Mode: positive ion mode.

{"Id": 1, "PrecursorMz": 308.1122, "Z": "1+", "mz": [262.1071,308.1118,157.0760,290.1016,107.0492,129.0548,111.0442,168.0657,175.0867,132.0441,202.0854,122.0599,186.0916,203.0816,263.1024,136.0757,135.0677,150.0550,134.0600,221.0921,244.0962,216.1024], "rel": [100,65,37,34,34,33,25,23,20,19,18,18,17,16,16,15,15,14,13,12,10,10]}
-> Ion formula C15H18NO6+; adduct and structure open. Confidence 0.99. Retention 5.6 min.
Peaks:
308.1118 C15H18NO6+ (precursor)
290.1016 C15H16NO5+ loss of H2O
262.1071 C14H16NO4+ loss of CH2O2
244.0962 C14H14NO3+ loss of CH2O2 + H2O
216.1024 C13H14NO2+ loss of C2H4O4
202.0854 C12H12NO2+
186.0916 C12H12NO+
168.0657 C8H10NO3+
150.0550 C8H8NO2+
136.0757 C8H10NO+
135.0677 C8H9NO+•
134.0600 C8H8NO+
132.0441 C8H6NO+
129.0548 C6H9O3+
122.0599 C7H8NO+
111.0442 C6H7O2+
107.0492 C7H7O+

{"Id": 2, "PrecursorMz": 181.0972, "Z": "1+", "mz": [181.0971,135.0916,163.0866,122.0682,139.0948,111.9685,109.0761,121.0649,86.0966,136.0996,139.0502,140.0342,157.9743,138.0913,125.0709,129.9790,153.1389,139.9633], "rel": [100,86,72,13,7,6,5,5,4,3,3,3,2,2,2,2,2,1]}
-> Ion formula C9H13N2O2+; adduct and structure open. Confidence 1.00. Retention 5.6 min.
Peaks:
181.0971 C9H13N2O2+ (precursor)
163.0866 C9H11N2O+ loss of H2O
135.0916 C8H11N2+ loss of CH2O2
121.0649 C8H9O+ loss of CH4N2O
109.0761 C6H9N2+ loss of C3H4O2

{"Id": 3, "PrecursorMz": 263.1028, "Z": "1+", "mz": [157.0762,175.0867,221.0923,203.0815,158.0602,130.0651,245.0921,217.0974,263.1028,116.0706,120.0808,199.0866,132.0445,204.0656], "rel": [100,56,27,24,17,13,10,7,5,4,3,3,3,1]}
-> Ion formula C13H15N2O4+; adduct and structure open. Likely class: Indoles and derivatives. Confidence 1.00. Retention 5.6 min.
Peaks:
263.1028 C13H15N2O4+ (precursor)
245.0921 C13H13N2O3+ loss of H2O
221.0923 C11H13N2O3+ loss of C2H2O
217.0974 C12H13N2O2+ loss of CH2O2
203.0815 C11H11N2O2+ loss of C2H4O2
175.0867 C10H11N2O+ loss of C3H4O3
158.0602 C10H8NO+
157.0762 C10H9N2+
130.0651 C9H8N+

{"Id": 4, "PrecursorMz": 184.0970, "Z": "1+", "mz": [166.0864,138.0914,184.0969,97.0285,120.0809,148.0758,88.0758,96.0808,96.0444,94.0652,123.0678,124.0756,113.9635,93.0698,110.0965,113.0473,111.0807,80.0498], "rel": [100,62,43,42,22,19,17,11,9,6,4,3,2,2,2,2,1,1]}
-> Ion C9H14NO3+, likely [M+H]+ of C9H13NO3; structure open. Confidence 0.88. Retention 5.7 min.
Peaks:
184.0969 C9H14NO3+ (precursor)
166.0864 C9H12NO2+ loss of H2O
148.0758 C9H10NO+ loss of 2 H2O
138.0914 C8H12NO+ loss of CH2O2
120.0809 C8H10N+ loss of CH2O2 + H2O
97.0285 C5H5O2+ loss of C4H9NO
96.0808 C6H10N+ loss of C3H4O3
96.0444 C5H6NO+ loss of C4H8O2
94.0652 C6H8N+ loss of C3H6O3
88.0758 C4H10NO+ loss of C5H4O2

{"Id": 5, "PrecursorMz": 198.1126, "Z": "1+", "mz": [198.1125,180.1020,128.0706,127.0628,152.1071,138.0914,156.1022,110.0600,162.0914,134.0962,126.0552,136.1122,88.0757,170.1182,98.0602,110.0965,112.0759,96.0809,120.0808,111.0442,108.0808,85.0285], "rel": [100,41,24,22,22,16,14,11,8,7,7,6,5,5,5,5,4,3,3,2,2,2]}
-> Ion formula C10H16NO3+; adduct and structure open. Confidence 1.00. Retention 5.7 min.
Peaks:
198.1125 C10H16NO3+ (precursor)
180.1020 C10H14NO2+ loss of H2O
170.1182 C9H16NO2+ loss of CO
162.0914 C10H12NO+ loss of 2 H2O
156.1022 C8H14NO2+ loss of C2H2O
152.1071 C9H14NO+ loss of CH2O2
138.0914 C8H12NO+ loss of C2H4O2
136.1122 C9H14N+ loss of CH2O3
134.0962 C9H12N+ loss of CH2O2 + H2O
128.0706 C6H10NO2+ loss of C4H6O
126.0552 C6H8NO2+ loss of C4H8O
120.0808 C8H10N+ loss of C2H6O3
112.0759 C6H10NO+ loss of C4H6O2
111.0442 C6H7O2+ loss of C4H9NO
110.0965 C7H12N+ loss of C3H4O3
110.0600 C6H8NO+ loss of C4H8O2
108.0808 C7H10N+ loss of C3H6O3
98.0602 C5H8NO+
96.0809 C6H10N+
88.0757 C4H10NO+
85.0285 C4H5O2+

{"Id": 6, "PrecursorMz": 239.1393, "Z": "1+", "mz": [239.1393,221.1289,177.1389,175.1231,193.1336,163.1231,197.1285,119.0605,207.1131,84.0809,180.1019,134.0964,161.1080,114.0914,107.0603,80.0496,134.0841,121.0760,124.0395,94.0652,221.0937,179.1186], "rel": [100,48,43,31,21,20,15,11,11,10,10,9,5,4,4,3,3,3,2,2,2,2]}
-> Ion formula C12H19N2O3+; adduct and structure open. Likely class: Carboxylic acids and derivatives. Confidence 1.00. Retention 5.7 min.
Peaks:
239.1393 C12H19N2O3+ (precursor)
221.1289 C12H17N2O2+ loss of H2O
207.1131 C11H15N2O2+ loss of CH4O
197.1285 C10H17N2O2+ loss of C2H2O
193.1336 C11H17N2O+ loss of CH2O2
180.1019 C10H14NO2+ loss of C2H5NO
177.1389 C11H17N2+ loss of CH2O3
175.1231 C11H15N2+ loss of CH2O2 + H2O
163.1231 C10H15N2+ loss of C2H4O3
161.1080 C10H13N2+ loss of C2H6O3
134.0964 C9H12N+
121.0760 C7H9N2+
119.0605 C7H7N2+
114.0914 C6H12NO+
107.0603 C6H7N2+
84.0809 C5H10N+
80.0496 C5H6N+

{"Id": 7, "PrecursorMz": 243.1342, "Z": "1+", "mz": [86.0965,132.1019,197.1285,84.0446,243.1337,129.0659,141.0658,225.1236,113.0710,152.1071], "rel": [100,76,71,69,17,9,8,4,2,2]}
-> Ion C11H19N2O4+, likely [M+H]+ of C11H18N2O4; structure open. Likely class: Carboxylic acids and derivatives. Confidence 0.83. Retention 5.7 min.
Structure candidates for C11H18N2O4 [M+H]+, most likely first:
7% 3-(5-butan-2-yl-3,6-dioxopiperazin-2-yl)propanoic acid, CCC(C)C1NC(=O)C(CCC(=O)O)NC1=O
6% PyroglutamylIsoleucine, CCC(C)C(NC(=O)C1CCC(=O)N1)C(=O)O
5% Pyroglutamylleucine, CC(C)CC(NC(=O)C1CCC(=O)N1)C(=O)O
82% something else
Peaks:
243.1337 C11H19N2O4+ (precursor)
197.1285 C10H17N2O2+ loss of CH2O2
141.0658 C6H9N2O2+
132.1019 C6H14NO2+
129.0659 C5H9N2O2+
86.0965 C5H12N+
84.0446 C4H6NO+

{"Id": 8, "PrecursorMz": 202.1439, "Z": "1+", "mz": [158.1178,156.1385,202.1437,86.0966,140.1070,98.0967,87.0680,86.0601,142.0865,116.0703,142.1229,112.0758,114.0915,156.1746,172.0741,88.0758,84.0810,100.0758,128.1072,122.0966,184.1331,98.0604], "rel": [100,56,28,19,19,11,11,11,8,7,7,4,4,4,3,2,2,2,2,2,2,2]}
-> Ion C10H20NO3+, likely [M+H]+ of C10H19NO3; structure open. Likely class: Carboxylic acids and derivatives. Confidence 0.98. Retention 5.7 min.
Structure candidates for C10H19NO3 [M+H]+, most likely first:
13% CC(=O)C(C)NC(CC(C)C)C(=O)O (in silico)
87% something else
Peaks:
202.1437 C10H20NO3+ (precursor)
158.1178 C8H16NO2+ loss of C2H4O
156.1385 C9H18NO+ loss of CH2O2
142.1229 C8H16NO+ loss of C2H4O2
142.0865 C7H12NO2+ loss of C3H8O
140.1070 C8H14NO+ loss of C2H6O2
116.0703 C5H10NO2+ loss of C5H10O
112.0758 C6H10NO+ loss of C4H10O2
98.0967 C6H12N+
86.0966 C5H12N+
86.0601 C4H8NO+

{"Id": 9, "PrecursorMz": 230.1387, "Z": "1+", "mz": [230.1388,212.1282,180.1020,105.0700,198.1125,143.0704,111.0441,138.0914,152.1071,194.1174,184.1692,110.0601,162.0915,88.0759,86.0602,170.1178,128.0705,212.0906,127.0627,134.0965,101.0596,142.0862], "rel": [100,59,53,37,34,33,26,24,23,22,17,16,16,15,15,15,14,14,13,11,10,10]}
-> Ion formula C11H20NO4+; adduct and structure open. Confidence 1.00. Retention 5.7 min.
Peaks:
230.1388 C11H20NO4+ (precursor)
212.1282 C11H18NO3+ loss of H2O
198.1125 C10H16NO3+ loss of CH4O
194.1174 C11H16NO2+ loss of 2 H2O
180.1020 C10H14NO2+ loss of CH6O2
170.1178 C9H16NO2+ loss of C2H4O2
162.0915 C10H12NO+ loss of CH8O3
152.1071 C9H14NO+ loss of C2H6O3
143.0704 C7H11O3+ loss of C4H9NO
142.0862 C7H12NO2+ loss of C4H8O2
138.0914 C8H12NO+ loss of C3H8O3
134.0965 C9H12N+ loss of C2H8O4
128.0705 C6H10NO2+
111.0441 C6H7O2+
110.0601 C6H8NO+
105.0700 C8H9+
101.0596 C5H9O2+
88.0759 C4H10NO+
86.0602 C4H8NO+

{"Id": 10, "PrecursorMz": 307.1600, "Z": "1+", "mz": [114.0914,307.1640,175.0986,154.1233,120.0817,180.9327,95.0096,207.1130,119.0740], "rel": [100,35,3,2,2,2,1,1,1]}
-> Not annotated. Retention 5.8 min.

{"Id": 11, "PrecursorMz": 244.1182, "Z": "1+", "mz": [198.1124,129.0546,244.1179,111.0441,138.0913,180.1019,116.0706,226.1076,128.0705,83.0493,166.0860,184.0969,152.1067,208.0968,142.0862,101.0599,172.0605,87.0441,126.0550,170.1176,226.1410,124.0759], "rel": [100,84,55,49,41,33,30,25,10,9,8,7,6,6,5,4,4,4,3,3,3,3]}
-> Ion C11H18NO5+, likely [M+H]+ of C11H17NO5; structure open. Likely class: Carboxylic acids and derivatives. Confidence 0.91. Retention 5.8 min.
Peaks:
244.1179 C11H18NO5+ (precursor)
226.1076 C11H16NO4+ loss of H2O
208.0968 C11H14NO3+ loss of 2 H2O
198.1124 C10H16NO3+ loss of CH2O2
184.0969 C9H14NO3+ loss of C2H4O2
180.1019 C10H14NO2+ loss of CH2O2 + H2O
166.0860 C9H12NO2+ loss of C2H6O3
152.1067 C9H14NO+ loss of C2H4O4
142.0862 C7H12NO2+
138.0913 C8H12NO+
129.0546 C6H9O3+
128.0705 C6H10NO2+
116.0706 C5H10NO2+
111.0441 C6H7O2+
83.0493 C5H7O+

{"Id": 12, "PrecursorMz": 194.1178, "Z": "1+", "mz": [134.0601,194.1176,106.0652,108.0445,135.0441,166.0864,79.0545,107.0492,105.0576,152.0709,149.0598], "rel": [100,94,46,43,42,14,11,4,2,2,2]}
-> Ion formula C11H16NO2+; adduct and structure open. Confidence 1.00. Retention 5.8 min.
Peaks:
194.1176 C11H16NO2+ (precursor)
166.0864 C9H12NO2+ loss of C2H4
135.0441 C8H7O2+ loss of C3H9N
134.0601 C8H8NO+ loss of C3H8O
108.0445 C6H6NO+ loss of C5H10O
106.0652 C7H8N+ loss of C4H8O2
79.0545 C6H7+

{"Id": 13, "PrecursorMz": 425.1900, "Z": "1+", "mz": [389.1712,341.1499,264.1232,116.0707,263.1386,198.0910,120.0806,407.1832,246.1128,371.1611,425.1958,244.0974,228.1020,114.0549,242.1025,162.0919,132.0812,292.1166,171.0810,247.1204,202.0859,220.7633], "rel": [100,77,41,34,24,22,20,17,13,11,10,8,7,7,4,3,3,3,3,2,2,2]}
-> Ion C20H29N2O8+, likely [M+H]+ of C20H28N2O8; structure open. Likely class: Carboxylic acids and derivatives. Confidence 0.94. Retention 5.8 min.
Structure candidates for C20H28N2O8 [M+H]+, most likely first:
13% O=C(CNC(Cc1ccccc1)C(=O)N1CCCC1C(=O)O)C(O)C(O)C(O)CO (in silico)
4% O=C(O)C1CCCN1C(=O)C(Cc1ccccc1)NCC1(O)OC(CO)C(O)C1O (in silico)
83% something else
Peaks:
425.1958 C20H29N2O8+ (precursor)
407.1832 C20H27N2O7+ loss of H2O
389.1712 C20H25N2O6+ loss of 2 H2O
371.1611 C20H23N2O5+ loss of 3 H2O
341.1499 C19H21N2O4+ loss of CH8O4
264.1232 C14H18NO4+
263.1386 C14H19N2O3+
246.1128 C14H16NO3+
244.0974 C14H14NO3+
242.1025 C11H16NO5+
228.1020 C14H14NO2+
198.0910 C13H12NO+
120.0806 C8H10N+
116.0707 C5H10NO2+
114.0549 C5H8NO2+

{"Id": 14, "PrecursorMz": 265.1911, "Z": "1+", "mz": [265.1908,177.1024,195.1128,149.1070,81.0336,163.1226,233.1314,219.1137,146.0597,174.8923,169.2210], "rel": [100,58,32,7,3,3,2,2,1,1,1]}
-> Ion formula C15H25N2O2+; adduct and structure open. Confidence 0.99. Retention 5.8 min.
Peaks:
265.1908 C15H25N2O2+ (precursor)
195.1128 C10H15N2O2+ loss of C5H10
177.1024 C10H13N2O+ loss of C5H12O
163.1226 C10H15N2+
149.1070 C9H13N2+
81.0336 C5H5O+

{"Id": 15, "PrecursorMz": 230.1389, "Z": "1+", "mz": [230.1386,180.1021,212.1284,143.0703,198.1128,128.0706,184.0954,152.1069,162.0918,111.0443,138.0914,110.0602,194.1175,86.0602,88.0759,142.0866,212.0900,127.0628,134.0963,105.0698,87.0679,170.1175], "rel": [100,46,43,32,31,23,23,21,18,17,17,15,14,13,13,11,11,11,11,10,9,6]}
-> Ion C11H20NO4+, likely [M+H]+ of C11H19NO4; structure open. Confidence 0.94. Retention 5.8 min.
Peaks:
230.1386 C11H20NO4+ (precursor)
212.1284 C11H18NO3+ loss of H2O
198.1128 C10H16NO3+ loss of CH4O
194.1175 C11H16NO2+ loss of 2 H2O
180.1021 C10H14NO2+ loss of CH6O2
170.1175 C9H16NO2+ loss of C2H4O2
162.0918 C10H12NO+ loss of CH8O3
152.1069 C9H14NO+ loss of C2H6O3
143.0703 C7H11O3+ loss of C4H9NO
142.0866 C7H12NO2+ loss of C4H8O2
138.0914 C8H12NO+ loss of C3H8O3
134.0963 C9H12N+ loss of C2H8O4
128.0706 C6H10NO2+
111.0443 C6H7O2+
110.0602 C6H8NO+
105.0698 C8H9+
88.0759 C4H10NO+
86.0602 C4H8NO+

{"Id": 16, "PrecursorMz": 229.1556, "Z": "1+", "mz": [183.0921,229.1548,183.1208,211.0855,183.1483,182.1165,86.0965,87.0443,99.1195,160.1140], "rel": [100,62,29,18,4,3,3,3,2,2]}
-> No annotation. Retention 5.9 min.

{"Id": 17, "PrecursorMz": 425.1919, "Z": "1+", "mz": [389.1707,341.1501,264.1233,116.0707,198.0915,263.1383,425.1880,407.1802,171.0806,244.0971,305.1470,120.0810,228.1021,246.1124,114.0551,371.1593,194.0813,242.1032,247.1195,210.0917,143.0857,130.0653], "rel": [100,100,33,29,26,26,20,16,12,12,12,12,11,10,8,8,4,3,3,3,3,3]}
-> Ion C20H29N2O8+, likely [M+H]+ of C20H28N2O8; structure open. Likely class: Carboxylic acids and derivatives. Confidence 0.94. Retention 5.9 min.
Structure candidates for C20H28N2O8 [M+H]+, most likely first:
13% O=C(CNC(Cc1ccccc1)C(=O)N1CCCC1C(=O)O)C(O)C(O)C(O)CO (in silico)
4% O=C(O)C1CCCN1C(=O)C(Cc1ccccc1)NCC1(O)OC(CO)C(O)C1O (in silico)
83% something else
Peaks:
425.1880 C20H29N2O8+ (precursor)
407.1802 C20H27N2O7+ loss of H2O
389.1707 C20H25N2O6+ loss of 2 H2O
371.1593 C20H23N2O5+ loss of 3 H2O
341.1501 C19H21N2O4+ loss of CH8O4
264.1233 C14H18NO4+
263.1383 C14H19N2O3+
246.1124 C14H16NO3+
244.0971 C14H14NO3+
228.1021 C14H14NO2+
198.0915 C13H12NO+
171.0806 C12H11O+
120.0810 C8H10N+
116.0707 C5H10NO2+
114.0551 C5H8NO2+

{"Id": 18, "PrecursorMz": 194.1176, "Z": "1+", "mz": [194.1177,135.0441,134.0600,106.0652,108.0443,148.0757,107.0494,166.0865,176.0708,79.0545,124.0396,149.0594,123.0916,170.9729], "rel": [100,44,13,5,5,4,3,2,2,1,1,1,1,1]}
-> Ion formula C11H16NO2+; adduct and structure open. Confidence 1.00. Retention 5.9 min.
Structure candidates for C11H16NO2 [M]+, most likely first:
30% (4-carboxyphenyl)methyl-trimethylazanium, C[N+](C)(C)Cc1ccc(C(=O)O)cc1
70% something else
Peaks:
194.1177 C11H16NO2+ (precursor)
148.0757 C9H10NO+ loss of C2H6O
135.0441 C8H7O2+ loss of C3H9N
134.0600 C8H8NO+ loss of C3H8O
108.0443 C6H6NO+ loss of C5H10O
107.0494 C7H7O+ loss of C4H9NO
106.0652 C7H8N+ loss of C4H8O2

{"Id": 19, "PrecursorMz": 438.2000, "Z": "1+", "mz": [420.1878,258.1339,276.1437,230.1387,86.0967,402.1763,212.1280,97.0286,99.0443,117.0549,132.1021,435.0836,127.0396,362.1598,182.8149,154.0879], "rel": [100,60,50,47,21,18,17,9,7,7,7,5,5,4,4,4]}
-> Ion formula C18H32NO11+; adduct and structure open. Confidence 0.99. Retention 5.9 min.
Peaks:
420.1878 C18H30NO10+ loss of H2O
402.1763 C18H28NO9+ loss of 2 H2O
276.1437 C12H22NO6+
258.1339 C12H20NO5+
230.1387 C11H20NO4+
212.1280 C11H18NO3+
132.1021 C6H14NO2+
127.0396 C6H7O3+
117.0549 C5H9O3+
99.0443 C5H7O2+
97.0286 C5H5O2+
86.0967 C5H12N+

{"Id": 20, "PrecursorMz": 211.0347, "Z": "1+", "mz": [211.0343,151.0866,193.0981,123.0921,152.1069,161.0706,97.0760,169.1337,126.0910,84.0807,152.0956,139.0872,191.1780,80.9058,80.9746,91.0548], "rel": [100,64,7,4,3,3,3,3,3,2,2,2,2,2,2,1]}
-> Unassigned. Retention 5.9 min.

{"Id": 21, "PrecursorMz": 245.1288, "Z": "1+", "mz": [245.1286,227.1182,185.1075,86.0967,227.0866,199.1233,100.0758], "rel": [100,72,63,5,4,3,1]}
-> Ion C14H17N2O2+, likely [M+H]+ of C14H16N2O2; structure open. Confidence 0.99. Retention 6.0 min.
Structure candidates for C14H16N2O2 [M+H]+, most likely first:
5% 3-[2-(2-phenylethyl)-1H-imidazol-5-yl]propanoic acid, O=C(O)CCc1cnc(CCc2ccccc2)[nH]1
5% 3-(4-benzyl-5-methyl-1H-imidazol-2-yl)propanoic acid, Cc1[nH]c(CCC(=O)O)nc1Cc1ccccc1
90% something else
Peaks:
245.1286 C14H17N2O2+ (precursor)
227.1182 C14H15N2O+ loss of H2O
199.1233 C13H15N2+ loss of CH2O2
185.1075 C12H13N2+ loss of C2H4O2
86.0967 C5H12N+

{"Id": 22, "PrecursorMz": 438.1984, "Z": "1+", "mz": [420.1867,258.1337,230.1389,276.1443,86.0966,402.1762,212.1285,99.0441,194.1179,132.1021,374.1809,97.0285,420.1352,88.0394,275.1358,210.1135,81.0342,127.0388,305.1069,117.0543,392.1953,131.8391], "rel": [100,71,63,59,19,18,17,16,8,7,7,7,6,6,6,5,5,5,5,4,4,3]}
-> Ion formula C18H32NO11+; adduct and structure open. Confidence 0.99. Retention 6.0 min.
Peaks:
420.1867 C18H30NO10+ loss of H2O
402.1762 C18H28NO9+ loss of 2 H2O
374.1809 C17H28NO8+ loss of CH2O2 + H2O
305.1069 C9H21O11+
276.1443 C12H22NO6+
258.1337 C12H20NO5+
230.1389 C11H20NO4+
212.1285 C11H18NO3+
210.1135 C11H16NO3+
194.1179 C11H16NO2+
132.1021 C6H14NO2+
127.0388 C6H7O3+
99.0441 C5H7O2+
97.0285 C5H5O2+
88.0394 C3H6NO2+
86.0966 C5H12N+
81.0342 C5H5O+

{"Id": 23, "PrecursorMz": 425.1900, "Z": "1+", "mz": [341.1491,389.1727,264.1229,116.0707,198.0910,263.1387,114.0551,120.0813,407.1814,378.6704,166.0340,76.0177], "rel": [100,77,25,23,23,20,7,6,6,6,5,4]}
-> Ion C20H29N2O8+, likely [M+H]+ of C20H28N2O8; structure open. Likely class: Carboxylic acids and derivatives. Confidence 0.91. Retention 6.0 min.
Structure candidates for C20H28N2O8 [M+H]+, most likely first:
13% O=C(CNC(Cc1ccccc1)C(=O)N1CCCC1C(=O)O)C(O)C(O)C(O)CO (in silico)
4% O=C(O)C1CCCN1C(=O)C(Cc1ccccc1)NCC1(O)OC(CO)C(O)C1O (in silico)
83% something else
Peaks:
407.1814 C20H27N2O7+ loss of H2O
389.1727 C20H25N2O6+ loss of 2 H2O
341.1491 C19H21N2O4+ loss of CH8O4
264.1229 C14H18NO4+
263.1387 C14H19N2O3+
198.0910 C13H12NO+
166.0340 C4H8NO6+
120.0813 C8H10N+
116.0707 C5H10NO2+
114.0551 C5H8NO2+

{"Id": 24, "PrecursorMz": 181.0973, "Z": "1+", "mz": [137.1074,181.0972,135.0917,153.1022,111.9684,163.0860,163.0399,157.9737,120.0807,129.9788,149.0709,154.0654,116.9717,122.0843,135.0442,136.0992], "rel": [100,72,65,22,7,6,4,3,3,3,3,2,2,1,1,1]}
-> Ion formula C9H13N2O2+; adduct and structure open. Confidence 1.00. Retention 6.1 min.
Peaks:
181.0972 C9H13N2O2+ (precursor)
163.0860 C9H11N2O+ loss of H2O
153.1022 C8H13N2O+ loss of CO
137.1074 C8H13N2+ loss of CO2
135.0917 C8H11N2+ loss of CH2O2

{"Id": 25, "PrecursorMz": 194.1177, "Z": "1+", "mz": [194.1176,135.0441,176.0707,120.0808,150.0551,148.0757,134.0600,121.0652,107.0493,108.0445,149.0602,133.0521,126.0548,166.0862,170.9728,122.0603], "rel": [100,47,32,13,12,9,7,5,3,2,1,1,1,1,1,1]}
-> Ion formula C11H16NO2+; adduct and structure open. Confidence 1.00. Retention 6.1 min.
Structure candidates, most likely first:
14% isoproterenol, CC(C)NCC(O)c1ccc(O)c(O)c1 as [M+H-H2O]+
6% 2-phenyl-2-(propan-2-ylamino)acetic acid, CC(C)NC(C(=O)O)c1ccccc1 as [M+H]+
5% (4-carboxyphenyl)methyl-trimethylazanium, C[N+](C)(C)Cc1ccc(C(=O)O)cc1 as [M]+
4% 2-phenyl-2-(propylamino)acetic acid, CCCNC(C(=O)O)c1ccccc1 as [M+H]+
71% something else
Peaks:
194.1176 C11H16NO2+ (precursor)
150.0551 C8H8NO2+ loss of C3H8
148.0757 C9H10NO+ loss of C2H6O
135.0441 C8H7O2+ loss of C3H9N
134.0600 C8H8NO+ loss of C3H8O
121.0652 C8H9O+ loss of C3H7NO
120.0808 C8H10N+ loss of C3H6O2
107.0493 C7H7O+ loss of C4H9NO

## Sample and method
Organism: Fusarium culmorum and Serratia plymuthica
Mass spectrometer: Q-Exactive
Study design: Interaction between the fungus Fusarium culmorum and the bacterium Serratia plymuthica grown on PDA agar plates. Extracts from the interaction zone are compared with the monocultures and the medium alone using untargeted metabolomics.
Preparation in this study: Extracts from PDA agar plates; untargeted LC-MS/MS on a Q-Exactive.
Treatment: co-culture interaction zone
Medium: PDA agar
Data set: Fusarium - Serratia Interaction
